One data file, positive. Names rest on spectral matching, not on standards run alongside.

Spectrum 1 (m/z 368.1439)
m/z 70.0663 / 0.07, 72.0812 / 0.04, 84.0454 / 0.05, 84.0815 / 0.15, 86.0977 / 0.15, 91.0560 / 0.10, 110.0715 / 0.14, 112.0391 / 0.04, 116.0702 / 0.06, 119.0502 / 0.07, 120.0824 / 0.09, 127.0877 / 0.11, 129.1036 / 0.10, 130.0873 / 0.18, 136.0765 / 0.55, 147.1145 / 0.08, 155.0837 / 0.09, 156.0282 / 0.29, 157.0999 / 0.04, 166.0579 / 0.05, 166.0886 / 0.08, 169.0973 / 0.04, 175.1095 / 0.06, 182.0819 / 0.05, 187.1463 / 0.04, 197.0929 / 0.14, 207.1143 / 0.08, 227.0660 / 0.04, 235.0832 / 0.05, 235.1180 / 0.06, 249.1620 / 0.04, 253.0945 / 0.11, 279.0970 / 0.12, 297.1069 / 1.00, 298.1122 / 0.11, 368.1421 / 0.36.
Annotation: Ion C14H23N3NaO7+, likely [M+Na]+ of C14H23N3O7; structure open. Likely class: Polypeptides. Another ion of the same compound would help confirm this. Retention 3.2 min.
Annotated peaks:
368.1421 precursor
297.1069 C11H18N2NaO6+ loss of C3H5NO
279.0970 C11H16N2NaO5+ loss of C3H7NO2
235.0832 C9H15O7+
207.1143 C11H15N2O2+
197.0929 C9H13N2O3+
182.0819 C9H12NO3+
169.0973 C8H13N2O2+
156.0282 C4H7NNaO4+
136.0765 C8H10NO+
130.0873 C6H12NO2+
129.1036 C6H13N2O+
127.0877 C6H11N2O+
120.0824 C8H10N+
119.0502 C8H7O+
116.0702 C5H10NO2+
110.0715 C5H8N3+
86.0977 C5H12N+
84.0815 C5H10N+
84.0454 C4H6NO+
70.0663 C4H8N+

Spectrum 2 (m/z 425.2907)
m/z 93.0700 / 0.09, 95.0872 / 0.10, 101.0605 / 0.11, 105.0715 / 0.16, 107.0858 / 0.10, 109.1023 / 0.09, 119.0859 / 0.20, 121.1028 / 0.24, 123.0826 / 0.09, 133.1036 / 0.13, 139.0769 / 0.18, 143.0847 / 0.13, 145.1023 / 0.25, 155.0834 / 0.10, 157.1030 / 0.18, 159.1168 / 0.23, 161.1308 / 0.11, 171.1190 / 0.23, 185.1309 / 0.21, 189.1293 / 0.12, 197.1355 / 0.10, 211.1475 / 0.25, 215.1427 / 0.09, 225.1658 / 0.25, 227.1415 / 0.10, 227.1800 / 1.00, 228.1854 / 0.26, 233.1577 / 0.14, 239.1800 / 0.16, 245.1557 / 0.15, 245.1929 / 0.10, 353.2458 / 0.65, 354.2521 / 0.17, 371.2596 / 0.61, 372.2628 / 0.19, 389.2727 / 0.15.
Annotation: Ion C24H41O6+, likely [M+H]+ of C24H40O6; structure open. Likely class: Steroids and steroid derivatives. Retention 4.8 min.
Annotated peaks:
389.2727 C24H37O4+ loss of 2 H2O
371.2596 C24H35O3+ loss of 3 H2O
245.1929 C17H25O+
227.1800 C17H23+
225.1658 C17H21+
189.1293 C13H17O+
171.1190 C13H15+
159.1168 C12H15+
157.1030 C12H13+
145.1023 C11H13+
139.0769 C8H11O2+
121.1028 C9H13+
119.0859 C9H11+
109.1023 C8H13+
107.0858 C8H11+
105.0715 C8H9+
101.0605 C5H9O2+
95.0872 C7H11+
93.0700 C7H9+
Possible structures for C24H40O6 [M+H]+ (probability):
CC(CCC(=O)O)C1CCC2C3C(O)C(O)C4CC(O)CCC4(C)C3CC(O)C12C, p=0.17
CC(CCC(=O)O)C1(O)CCC2C3C(O)CC4CC(O)CCC4(C)C3CC(O)C21C, p=0.12
CC(CCC(=O)O)C1C(O)CC2C3C(O)CC4CC(O)CCC4(C)C3CC(O)C21C, p=0.08
1beta-Hydroxycholic acid, CC(CCC(=O)O)C1CCC2C3C(O)CC4CC(O)CC(O)C4(C)C3CC(O)C12C, p=0.08
not listed, p=0.55

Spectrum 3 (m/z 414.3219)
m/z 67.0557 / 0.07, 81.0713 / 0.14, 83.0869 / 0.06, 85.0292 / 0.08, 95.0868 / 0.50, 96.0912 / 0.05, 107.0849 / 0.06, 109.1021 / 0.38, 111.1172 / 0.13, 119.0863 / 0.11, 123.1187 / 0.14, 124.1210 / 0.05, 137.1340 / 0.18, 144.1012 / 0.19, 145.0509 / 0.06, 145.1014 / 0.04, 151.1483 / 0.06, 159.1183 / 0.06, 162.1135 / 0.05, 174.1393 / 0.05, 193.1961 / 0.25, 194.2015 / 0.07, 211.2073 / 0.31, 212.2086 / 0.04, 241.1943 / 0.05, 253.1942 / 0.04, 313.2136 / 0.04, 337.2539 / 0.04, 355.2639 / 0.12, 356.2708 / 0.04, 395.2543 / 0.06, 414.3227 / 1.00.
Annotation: The ion is C23H44NO5+. Retention 6.1 min.
Annotated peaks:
414.3227 precursor
211.2073 C14H27O+
193.1961 C14H25+
162.1135 C7H16NO3+
159.1183 C12H15+
151.1483 C11H19+
145.1014 C11H13+
145.0509 C6H9O4+
137.1340 C10H17+
123.1187 C9H15+
119.0863 C9H11+
111.1172 C8H15+
109.1021 C8H13+
95.0868 C7H11+
85.0292 C4H5O2+
83.0869 C6H11+
81.0713 C6H9+
67.0557 C5H7+

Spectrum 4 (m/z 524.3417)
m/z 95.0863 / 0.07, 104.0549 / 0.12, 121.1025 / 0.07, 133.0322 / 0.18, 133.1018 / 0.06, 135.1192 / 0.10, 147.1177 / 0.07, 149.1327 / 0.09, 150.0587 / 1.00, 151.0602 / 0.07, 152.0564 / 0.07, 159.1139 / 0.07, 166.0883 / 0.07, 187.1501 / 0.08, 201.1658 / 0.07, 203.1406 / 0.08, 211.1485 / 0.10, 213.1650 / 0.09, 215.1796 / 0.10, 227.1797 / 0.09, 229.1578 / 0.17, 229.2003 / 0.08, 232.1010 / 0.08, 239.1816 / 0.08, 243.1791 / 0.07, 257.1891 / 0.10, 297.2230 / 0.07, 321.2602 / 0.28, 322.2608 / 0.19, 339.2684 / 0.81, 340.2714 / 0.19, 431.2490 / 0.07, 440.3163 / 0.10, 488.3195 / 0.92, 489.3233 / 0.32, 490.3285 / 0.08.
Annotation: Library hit: Met-DCA; C29H49NO5S; [M+H]+; CSCCC(NC(=O)CCC(C)C1CCC2C3CCC4CC(O)CCC4(C)C3CC(O)C12C)C(=O)O. Isomers are not excluded. Retention 6.2 min.
Annotated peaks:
488.3195 C29H46NO3S+ loss of 2 H2O
440.3163 C28H42NO3+ loss of CH8O2S
339.2684 C24H35O+
322.2608 C16H36NO5+
297.2230 C21H29O+
243.1791 C14H27OS+
239.1816 C18H23+
232.1010 C10H18NO3S+ from *C(C)CCC(=O)NC(CCSC)C(=O)O
229.2003 C14H29S+
227.1797 C17H23+
215.1796 C16H23+
213.1650 C16H21+
211.1485 C16H19+
201.1658 C15H21+
187.1501 C14H19+
152.0564 C4H10NO5+
150.0587 C5H12NO2S+ from *NC(CCSC)C(=O)O
149.1327 C11H17+
147.1177 C11H15+
133.1018 C10H13+
133.0322 C5H9O2S+ from *C(CCSC)C(=O)O
121.1025 C9H13+
95.0863 C7H11+

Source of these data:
Organism or sample type: Acinonyx jubatus
MS platform: maXis
Method: C18 positive ESI maXis
Health: healthy
Material: feces
Treatment: original diet (Special Beef)
Study: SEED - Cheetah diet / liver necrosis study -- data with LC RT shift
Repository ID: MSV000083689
